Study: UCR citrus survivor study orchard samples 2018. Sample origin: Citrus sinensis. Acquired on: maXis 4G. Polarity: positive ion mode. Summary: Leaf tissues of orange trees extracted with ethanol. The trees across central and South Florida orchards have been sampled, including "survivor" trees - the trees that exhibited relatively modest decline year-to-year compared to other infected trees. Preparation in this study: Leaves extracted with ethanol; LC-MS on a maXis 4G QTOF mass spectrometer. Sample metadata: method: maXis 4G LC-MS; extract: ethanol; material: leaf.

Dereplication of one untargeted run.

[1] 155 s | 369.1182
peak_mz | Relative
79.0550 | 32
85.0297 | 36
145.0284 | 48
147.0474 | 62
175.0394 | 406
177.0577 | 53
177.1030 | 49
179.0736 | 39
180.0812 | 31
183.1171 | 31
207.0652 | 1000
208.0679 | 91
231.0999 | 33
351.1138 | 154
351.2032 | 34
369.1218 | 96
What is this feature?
Ion C17H21O9+, likely [M+H]+ of C17H20O9; structure open. Estimated probability 0.94.
Annotated peaks: 369.1218 precursor; 207.0652 C11H11O4+; 175.0394 C10H7O3+; 145.0284 C9H5O2+
Ranked candidates for C17H22O10 [M+H-H2O]+: Sinapoylhexoside, COc1cc(C=CC(=O)OC2OC(CO)C(O)C(O)C2O)cc(OC)c1O 0.13; not listed 0.87

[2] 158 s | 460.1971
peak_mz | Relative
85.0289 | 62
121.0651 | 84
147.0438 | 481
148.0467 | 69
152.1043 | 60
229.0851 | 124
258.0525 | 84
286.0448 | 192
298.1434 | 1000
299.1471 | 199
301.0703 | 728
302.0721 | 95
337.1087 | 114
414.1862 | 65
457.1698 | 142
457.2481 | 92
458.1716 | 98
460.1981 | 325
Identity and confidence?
Ion C24H30NO8+, likely [M+H]+ of C24H29NO8; structure open. Estimated probability 0.95.
Annotated peaks: 460.1981 precursor; 301.0703 C16H13O6+; 298.1434 C18H20NO3+; 229.0851 C14H13O3+; 147.0438 C9H7O2+; 121.0651 C8H9O+; 85.0289 C4H5O2+
Ranked candidates for C24H29NO8 [M+H]+: CN(CCc1ccc(OC2OC(CO)C(O)C(O)C2O)cc1)C(=O)C=Cc1ccc(O)cc1 (in silico) 0.19; not listed 0.81

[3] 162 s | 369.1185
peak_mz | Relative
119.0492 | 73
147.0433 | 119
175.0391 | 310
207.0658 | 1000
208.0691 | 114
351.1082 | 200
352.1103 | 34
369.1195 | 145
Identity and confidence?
Composition C17H21O9+; not identified further. Estimated probability 1.00.
Annotated peaks: 369.1195 precursor; 351.1082 C17H19O8+; 207.0658 C11H11O4+; 175.0391 C10H7O3+; 147.0433 C9H7O2+; 119.0492 C8H7O+

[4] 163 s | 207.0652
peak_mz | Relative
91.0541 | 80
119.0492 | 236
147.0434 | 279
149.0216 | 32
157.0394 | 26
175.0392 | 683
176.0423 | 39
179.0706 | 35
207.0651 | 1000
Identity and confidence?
Composition C11H11O4+; not identified further. Class: Cinnamic acids and derivatives. Estimated probability 1.00.
Annotated peaks: 207.0651 precursor; 179.0706 C10H11O3+; 175.0392 C10H7O3+; 147.0434 C9H7O2+; 119.0492 C8H7O+; 91.0541 C7H7+

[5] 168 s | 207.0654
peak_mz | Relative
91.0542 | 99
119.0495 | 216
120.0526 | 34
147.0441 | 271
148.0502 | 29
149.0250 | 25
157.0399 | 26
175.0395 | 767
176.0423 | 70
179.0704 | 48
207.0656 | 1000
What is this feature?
Composition C11H11O4+; not identified further. Estimated probability 1.00.
Annotated peaks: 207.0656 precursor; 179.0704 C10H11O3+; 175.0395 C10H7O3+; 147.0441 C9H7O2+; 119.0495 C8H7O+; 91.0542 C7H7+

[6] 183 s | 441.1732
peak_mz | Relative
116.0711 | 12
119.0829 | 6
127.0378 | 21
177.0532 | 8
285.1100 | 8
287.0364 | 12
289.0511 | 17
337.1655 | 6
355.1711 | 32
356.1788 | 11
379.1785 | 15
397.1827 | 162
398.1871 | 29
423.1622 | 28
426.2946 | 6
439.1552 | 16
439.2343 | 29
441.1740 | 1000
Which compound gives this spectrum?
Ion C19H30NaO10+, likely [M+Na]+ of C19H30O10; structure open. Estimated probability 0.95.
Annotated peaks: 441.1740 precursor; 423.1622 C19H28NaO9+; 397.1827 C18H30NaO8+; 287.0364 C9H12NaO9+

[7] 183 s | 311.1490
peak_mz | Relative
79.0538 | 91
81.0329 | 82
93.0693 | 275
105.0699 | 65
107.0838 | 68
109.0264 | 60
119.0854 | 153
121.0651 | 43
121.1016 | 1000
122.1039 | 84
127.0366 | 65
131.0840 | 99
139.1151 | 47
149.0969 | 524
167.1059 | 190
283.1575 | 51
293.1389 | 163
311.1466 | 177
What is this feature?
Composition C16H23O6+; not identified further. Estimated probability 1.00.
Annotated peaks: 311.1466 precursor; 293.1389 C16H21O5+; 167.1059 C10H15O2+; 149.0969 C10H13O+; 121.1016 C9H13+; 121.0651 C8H9O+; 119.0854 C9H11+; 105.0699 C8H9+; 93.0693 C7H9+; 81.0329 C5H5O+; 79.0538 C6H7+

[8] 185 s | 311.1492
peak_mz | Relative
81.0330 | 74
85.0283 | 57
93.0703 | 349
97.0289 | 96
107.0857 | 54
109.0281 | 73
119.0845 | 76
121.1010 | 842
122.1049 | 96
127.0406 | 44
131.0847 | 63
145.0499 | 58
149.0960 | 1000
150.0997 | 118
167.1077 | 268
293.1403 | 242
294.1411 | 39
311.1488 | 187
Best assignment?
Composition C16H23O6+; not identified further. Estimated probability 1.00.
Annotated peaks: 311.1488 precursor; 149.0960 C10H13O+; 145.0499 C6H9O4+; 131.0847 C10H11+; 121.1010 C9H13+; 119.0845 C9H11+; 109.0281 C6H5O2+; 107.0857 C8H11+; 97.0289 C5H5O2+; 93.0703 C7H9+; 85.0283 C4H5O2+; 81.0330 C5H5O+

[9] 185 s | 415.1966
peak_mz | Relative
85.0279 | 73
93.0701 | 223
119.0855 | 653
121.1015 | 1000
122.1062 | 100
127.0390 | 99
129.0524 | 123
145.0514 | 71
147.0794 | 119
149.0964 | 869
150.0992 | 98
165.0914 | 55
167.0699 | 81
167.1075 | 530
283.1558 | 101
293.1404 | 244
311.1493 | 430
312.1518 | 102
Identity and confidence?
Composition C20H31O9+; not identified further. Estimated probability 0.99.
Annotated peaks: 311.1493 C16H23O6+; 167.1075 C10H15O2+; 167.0699 C9H11O3+; 165.0914 C10H13O2+; 149.0964 C10H13O+; 147.0794 C10H11O+; 127.0390 C6H7O3+; 121.1015 C9H13+; 119.0855 C9H11+; 93.0701 C7H9+; 85.0279 C4H5O2+

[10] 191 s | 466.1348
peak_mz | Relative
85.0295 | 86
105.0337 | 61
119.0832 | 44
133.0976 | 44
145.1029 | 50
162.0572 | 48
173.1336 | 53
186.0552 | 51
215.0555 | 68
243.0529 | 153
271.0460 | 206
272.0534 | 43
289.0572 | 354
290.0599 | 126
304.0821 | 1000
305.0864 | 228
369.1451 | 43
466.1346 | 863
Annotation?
Ion C21H24NO11+, likely [M+H]+ of C21H23NO11; structure open. Estimated probability 0.94.
Annotated peaks: 466.1346 precursor; 304.0821 C15H14NO6+; 289.0572 C14H11NO6+•; 243.0529 C13H9NO4+•; 215.0555 C9H11O6+; 186.0552 C11H8NO2+; 105.0337 C7H5O+

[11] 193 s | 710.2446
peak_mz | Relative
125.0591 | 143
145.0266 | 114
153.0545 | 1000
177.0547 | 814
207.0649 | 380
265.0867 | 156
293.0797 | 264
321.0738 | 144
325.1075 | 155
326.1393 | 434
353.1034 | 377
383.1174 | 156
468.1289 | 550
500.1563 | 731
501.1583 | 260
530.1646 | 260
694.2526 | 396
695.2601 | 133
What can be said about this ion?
Best formula C34H41BrFN7O4 as [M+H]+; not identified further.
Annotated peaks: 383.1174 C27H15N2O+; 325.1075 C20H13N4O+; 207.0649 C11H11O4+; 153.0545 C8H9O3+; 125.0591 C7H9O2+

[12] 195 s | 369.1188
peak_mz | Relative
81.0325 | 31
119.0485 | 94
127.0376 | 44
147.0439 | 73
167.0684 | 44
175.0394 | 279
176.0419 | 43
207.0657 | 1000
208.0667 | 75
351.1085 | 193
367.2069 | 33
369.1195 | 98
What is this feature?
Composition C17H21O9+; not identified further. Estimated probability 1.00.
Annotated peaks: 369.1195 precursor; 207.0657 C11H11O4+; 175.0394 C10H7O3+; 147.0439 C9H7O2+; 119.0485 C8H7O+

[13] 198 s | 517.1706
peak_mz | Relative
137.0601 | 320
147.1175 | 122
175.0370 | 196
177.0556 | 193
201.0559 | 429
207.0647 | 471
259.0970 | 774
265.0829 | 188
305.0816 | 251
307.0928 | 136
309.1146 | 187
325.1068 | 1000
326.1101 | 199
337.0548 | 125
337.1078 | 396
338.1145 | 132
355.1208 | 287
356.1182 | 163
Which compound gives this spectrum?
Composition C26H29O11+; not identified further. Estimated probability 0.99.
Annotated peaks: 338.1145 C20H18O5+•; 337.1078 C20H17O5+; 337.0548 C15H13O9+; 325.1068 C19H17O5+; 305.0816 C19H13O4+; 259.0970 C15H15O4+; 207.0647 C11H11O4+; 147.1175 C11H15+; 137.0601 C8H9O2+

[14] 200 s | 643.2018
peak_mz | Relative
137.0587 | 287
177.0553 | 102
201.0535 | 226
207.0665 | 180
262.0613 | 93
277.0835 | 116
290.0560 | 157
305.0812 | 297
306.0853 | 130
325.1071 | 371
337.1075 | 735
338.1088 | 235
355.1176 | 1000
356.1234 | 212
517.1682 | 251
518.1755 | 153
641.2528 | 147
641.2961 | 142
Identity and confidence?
Composition C32H35O14+; not identified further. Estimated probability 0.98.
Annotated peaks: 355.1176 C20H19O6+; 337.1075 C20H17O5+; 325.1071 C19H17O5+; 305.0812 C19H13O4+; 177.0553 C10H9O3+; 137.0587 C8H9O2+

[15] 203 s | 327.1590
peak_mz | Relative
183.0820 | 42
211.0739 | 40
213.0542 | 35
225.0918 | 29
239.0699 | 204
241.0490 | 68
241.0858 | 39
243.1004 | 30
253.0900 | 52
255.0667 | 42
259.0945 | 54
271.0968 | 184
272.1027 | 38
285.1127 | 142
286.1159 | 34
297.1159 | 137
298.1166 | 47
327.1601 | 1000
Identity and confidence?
Ion C20H23O4+, likely [M+H]+ of C20H22O4; structure open. Estimated probability 0.97.
Annotated peaks: 327.1601 precursor; 285.1127 C17H17O4+; 271.0968 C16H15O4+; 241.0858 C15H13O3+; 241.0490 C14H9O4+; 239.0699 C15H11O3+; 225.0918 C15H13O2+; 213.0542 C13H9O3+
Ranked candidates for C20H22O4 [M+H]+: Dentatin, C=CC(C)(C)c1c2c(c(OC)c3ccc(=O)oc13)C=CC(C)(C)O2 0.29; C=CC(C)(C)c1c(OC)c2c(c3ccc(=O)oc13)OC(C)(C)C=C2 0.17; not listed 0.54

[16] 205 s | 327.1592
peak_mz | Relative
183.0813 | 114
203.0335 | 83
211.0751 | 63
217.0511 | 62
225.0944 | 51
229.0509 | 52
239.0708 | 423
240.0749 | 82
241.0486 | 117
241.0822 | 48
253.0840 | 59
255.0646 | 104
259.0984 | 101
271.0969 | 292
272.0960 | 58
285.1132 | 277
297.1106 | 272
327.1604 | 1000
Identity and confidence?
Ion C20H23O4+, likely [M+H]+ of C20H22O4; structure open. Estimated probability 0.97.
Annotated peaks: 327.1604 precursor; 271.0969 C16H15O4+; 255.0646 C15H11O4+; 241.0486 C14H9O4+; 239.0708 C15H11O3+; 211.0751 C14H11O2+; 203.0335 C11H7O4+; 183.0813 C13H11O+
Ranked candidates for C20H22O4 [M+H]+: Dentatin, C=CC(C)(C)c1c2c(c(OC)c3ccc(=O)oc13)C=CC(C)(C)O2 0.29; C=CC(C)(C)c1c(OC)c2c(c3ccc(=O)oc13)OC(C)(C)C=C2 0.17; not listed 0.54

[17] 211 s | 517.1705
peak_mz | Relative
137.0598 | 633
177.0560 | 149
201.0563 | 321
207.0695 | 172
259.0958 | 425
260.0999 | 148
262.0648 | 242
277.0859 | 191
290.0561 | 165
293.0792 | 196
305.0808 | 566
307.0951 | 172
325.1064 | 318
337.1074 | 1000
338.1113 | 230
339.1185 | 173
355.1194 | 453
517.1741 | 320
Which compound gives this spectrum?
Composition C26H29O11+; not identified further. Estimated probability 0.99.
Annotated peaks: 517.1741 precursor; 337.1074 C20H17O5+; 325.1064 C19H17O5+; 305.0808 C19H13O4+; 277.0859 C18H13O3+; 259.0958 C15H15O4+; 137.0598 C8H9O2+

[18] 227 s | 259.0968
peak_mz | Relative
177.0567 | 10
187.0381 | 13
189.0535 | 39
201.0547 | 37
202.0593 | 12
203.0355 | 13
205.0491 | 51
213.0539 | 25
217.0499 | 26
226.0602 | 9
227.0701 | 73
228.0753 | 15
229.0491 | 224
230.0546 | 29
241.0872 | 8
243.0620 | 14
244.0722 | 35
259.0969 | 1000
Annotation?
Composition C15H15O4+; not identified further. Estimated probability 1.00.
Annotated peaks: 259.0969 precursor; 244.0722 C14H12O4+•; 229.0491 C13H9O4+; 227.0701 C14H11O3+; 217.0499 C12H9O4+; 213.0539 C13H9O3+; 205.0491 C11H9O4+; 201.0547 C12H9O3+; 187.0381 C11H7O3+

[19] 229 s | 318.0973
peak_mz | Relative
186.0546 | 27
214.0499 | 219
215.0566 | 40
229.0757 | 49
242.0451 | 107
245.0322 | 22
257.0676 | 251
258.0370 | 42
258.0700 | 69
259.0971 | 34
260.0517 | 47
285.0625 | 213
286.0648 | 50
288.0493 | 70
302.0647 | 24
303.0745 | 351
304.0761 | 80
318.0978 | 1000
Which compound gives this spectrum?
Ion C16H16NO6+, likely [M+H]+ of C16H15NO6; structure open. Estimated probability 0.97.
Annotated peaks: 318.0978 precursor; 303.0745 C15H13NO6+•; 288.0493 C14H10NO6+; 285.0625 C15H11NO5+•; 259.0971 C15H15O4+; 257.0676 C14H11NO4+•; 242.0451 C13H8NO4+; 215.0566 C12H9NO3+•; 214.0499 C12H8NO3+; 186.0546 C11H8NO2+

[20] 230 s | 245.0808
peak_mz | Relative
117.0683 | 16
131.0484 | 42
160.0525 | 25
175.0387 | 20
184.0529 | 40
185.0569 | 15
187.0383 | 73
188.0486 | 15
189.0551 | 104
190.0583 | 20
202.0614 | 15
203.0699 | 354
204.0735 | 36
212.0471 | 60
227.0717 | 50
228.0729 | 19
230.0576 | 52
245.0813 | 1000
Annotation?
Ion C14H13O4+, likely [M+H]+ of C14H12O4; structure open. Estimated probability 0.97.
Annotated peaks: 245.0813 precursor; 230.0576 C13H10O4+•; 212.0471 C13H8O3+•; 203.0699 C12H11O3+; 189.0551 C11H9O3+; 187.0383 C11H7O3+; 175.0387 C10H7O3+; 131.0484 C9H7O+
Ranked candidates for C14H12O4 [M+H]+: 7-methoxy-8-[(E)-3-oxobut-1-enyl]chromen-2-one, COc1ccc2ccc(=O)oc2c1C=CC(C)=O 0.12; Suberenone, COc1cc2oc(=O)ccc2cc1C=CC(C)=O 0.07; not listed 0.81
